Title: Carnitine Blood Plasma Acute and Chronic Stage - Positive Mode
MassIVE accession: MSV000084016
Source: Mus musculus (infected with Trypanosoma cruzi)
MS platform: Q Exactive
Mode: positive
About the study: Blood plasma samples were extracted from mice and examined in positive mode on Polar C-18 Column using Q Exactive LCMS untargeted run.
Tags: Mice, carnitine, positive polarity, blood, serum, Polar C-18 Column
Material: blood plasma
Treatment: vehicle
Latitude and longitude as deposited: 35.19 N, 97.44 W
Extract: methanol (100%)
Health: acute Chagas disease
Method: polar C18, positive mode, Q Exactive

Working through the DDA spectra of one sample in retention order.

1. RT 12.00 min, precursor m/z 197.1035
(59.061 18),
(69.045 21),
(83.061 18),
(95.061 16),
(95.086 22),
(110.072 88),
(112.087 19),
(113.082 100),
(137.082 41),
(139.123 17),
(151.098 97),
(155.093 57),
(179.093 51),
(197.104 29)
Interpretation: Tentative composition C8H13N4O2+.
Peak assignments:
- 197.104 C8H13N4O2+ precursor
- 179.093 C8H11N4O+
- 155.093 C6H11N4O+
- 151.098 C7H11N4+
- 137.082 C6H9N4+
- 113.082 C4H9N4+
- 112.087 C5H10N3+
- 110.072 C5H8N3+
- 95.061 C5H7N2+
- 83.061 C4H7N2+
- 69.045 C3H5N2+
- 59.061 C2H7N2+

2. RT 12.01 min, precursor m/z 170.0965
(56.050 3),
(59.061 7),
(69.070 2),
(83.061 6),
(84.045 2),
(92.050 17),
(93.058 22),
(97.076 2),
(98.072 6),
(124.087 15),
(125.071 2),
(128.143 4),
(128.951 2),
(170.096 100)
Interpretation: The ion is C12H12N+. Class: Benzene and substituted derivatives.
Peak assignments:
- 170.096 C12H12N+ precursor
- 93.058 C6H7N+•
- 92.050 C6H6N+
- 56.050 C3H6N+

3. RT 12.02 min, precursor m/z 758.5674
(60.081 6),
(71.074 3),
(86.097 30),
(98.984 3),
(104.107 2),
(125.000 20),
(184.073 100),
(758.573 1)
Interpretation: Lipid: PC 34:2 (C42H80NO8P, [M+H]+). Only the total of carbons and double bonds is known.
Peak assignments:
- 758.573 C42H81NO8P+ precursor
- 184.073 C5H15NO4P+
- 125.000 C2H6O4P+
- 86.097 C5H12N+
- 60.081 C3H10N+

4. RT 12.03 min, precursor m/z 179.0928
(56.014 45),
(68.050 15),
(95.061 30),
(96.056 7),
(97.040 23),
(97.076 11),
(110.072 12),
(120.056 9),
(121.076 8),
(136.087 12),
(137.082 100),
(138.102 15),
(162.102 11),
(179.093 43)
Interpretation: The ion is C8H11N4O+.
Peak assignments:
- 179.093 C8H11N4O+ precursor
- 137.082 C6H9N4+
- 136.087 C7H10N3+
- 121.076 C7H9N2+
- 120.056 C6H6N3+
- 110.072 C5H8N3+
- 97.076 C5H9N2+
- 97.040 C4H5N2O+
- 96.056 C4H6N3+
- 95.061 C5H7N2+
- 68.050 C4H6N+
- 56.014 C2H2NO+

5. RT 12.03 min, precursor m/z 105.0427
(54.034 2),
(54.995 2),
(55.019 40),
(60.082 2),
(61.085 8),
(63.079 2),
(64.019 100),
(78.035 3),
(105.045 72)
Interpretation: The ion is C6H5N2+.
Peak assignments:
- 105.045 C6H5N2+ precursor
- 64.019 C4H2N+

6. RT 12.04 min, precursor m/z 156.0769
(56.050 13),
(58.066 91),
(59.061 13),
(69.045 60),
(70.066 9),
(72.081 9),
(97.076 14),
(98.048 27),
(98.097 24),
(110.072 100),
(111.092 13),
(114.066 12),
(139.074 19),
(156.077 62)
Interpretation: Likely formula C6H9N3O2 ([M+H]+, ion C6H10N3O2+).
Chance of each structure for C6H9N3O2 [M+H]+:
- 0.42 histidine, NC(Cc1c[nH]cn1)C(=O)O
- 0.58 not listed
Peak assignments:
- 156.077 C6H10N3O2+ precursor
- 139.074 C6H9N3O+•
- 114.066 C4H8N3O+
- 110.072 C5H8N3+
- 97.076 C5H9N2+
- 72.081 C4H10N+
- 70.066 C4H8N+
- 69.045 C3H5N2+
- 59.061 C2H7N2+
- 58.066 C3H8N+
- 56.050 C3H6N+

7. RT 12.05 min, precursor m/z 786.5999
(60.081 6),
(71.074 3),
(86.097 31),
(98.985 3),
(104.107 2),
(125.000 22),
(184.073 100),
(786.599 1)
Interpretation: phosphatidylcholine; PC 36:2; C44H84NO8P; [M+H]+.
Peak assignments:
- 786.599 C44H85NO8P+ precursor
- 184.073 C5H15NO4P+
- 125.000 C2H6O4P+
- 86.097 C5H12N+
- 60.081 C3H10N+

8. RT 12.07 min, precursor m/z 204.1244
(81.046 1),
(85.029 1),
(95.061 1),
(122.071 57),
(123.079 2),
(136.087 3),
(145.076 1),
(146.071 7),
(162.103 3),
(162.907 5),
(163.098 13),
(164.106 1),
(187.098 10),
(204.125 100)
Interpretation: The ion is C10H14N5+.
Peak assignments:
- 204.125 C10H14N5+ precursor
- 187.098 C10H11N4+
- 163.098 C8H11N4+
- 162.103 C9H12N3+
- 146.071 C8H8N3+
- 136.087 C7H10N3+
- 122.071 C6H8N3+

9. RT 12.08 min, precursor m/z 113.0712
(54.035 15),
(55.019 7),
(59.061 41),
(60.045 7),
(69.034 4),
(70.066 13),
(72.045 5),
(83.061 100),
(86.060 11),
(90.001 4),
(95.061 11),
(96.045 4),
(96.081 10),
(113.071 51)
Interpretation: The ion is C5H9N2O+.
Peak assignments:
- 113.071 C5H9N2O+ precursor
- 96.045 C5H6NO+
- 95.061 C5H7N2+
- 86.060 C4H8NO+
- 83.061 C4H7N2+
- 72.045 C3H6NO+
- 70.066 C4H8N+
- 69.034 C4H5O+
- 60.045 C2H6NO+
- 59.061 C2H7N2+
- 55.019 C3H3O+
- 54.035 C3H4N+

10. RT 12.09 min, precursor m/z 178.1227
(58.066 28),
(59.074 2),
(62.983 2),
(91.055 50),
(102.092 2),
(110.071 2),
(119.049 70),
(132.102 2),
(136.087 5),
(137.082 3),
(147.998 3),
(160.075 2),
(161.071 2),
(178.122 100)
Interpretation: The ion is C11H16NO+.
Chance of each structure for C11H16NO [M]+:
- 0.27 trimethyl(phenacyl)azanium, C[N+](C)(C)CC(=O)c1ccccc1
- 0.07 (4-formylphenyl)methyl-trimethylazanium, C[N+](C)(C)Cc1ccc(C=O)cc1
- 0.04 trimethyl-(2-oxo-1-phenylethyl)azanium, C[N+](C)(C)C(C=O)c1ccccc1
- 0.62 not listed
Peak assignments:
- 178.122 C11H16NO+ precursor
- 119.049 C8H7O+
- 91.055 C7H7+
- 58.066 C3H8N+

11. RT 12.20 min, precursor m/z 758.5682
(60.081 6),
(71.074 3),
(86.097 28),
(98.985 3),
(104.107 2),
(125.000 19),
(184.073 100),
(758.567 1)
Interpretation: phosphatidylcholine; PC 34:2; C42H80NO8P; [M+H]+.
Peak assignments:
- 758.567 C42H81NO8P+ precursor
- 184.073 C5H15NO4P+
- 125.000 C2H6O4P+
- 86.097 C5H12N+
- 60.081 C3H10N+
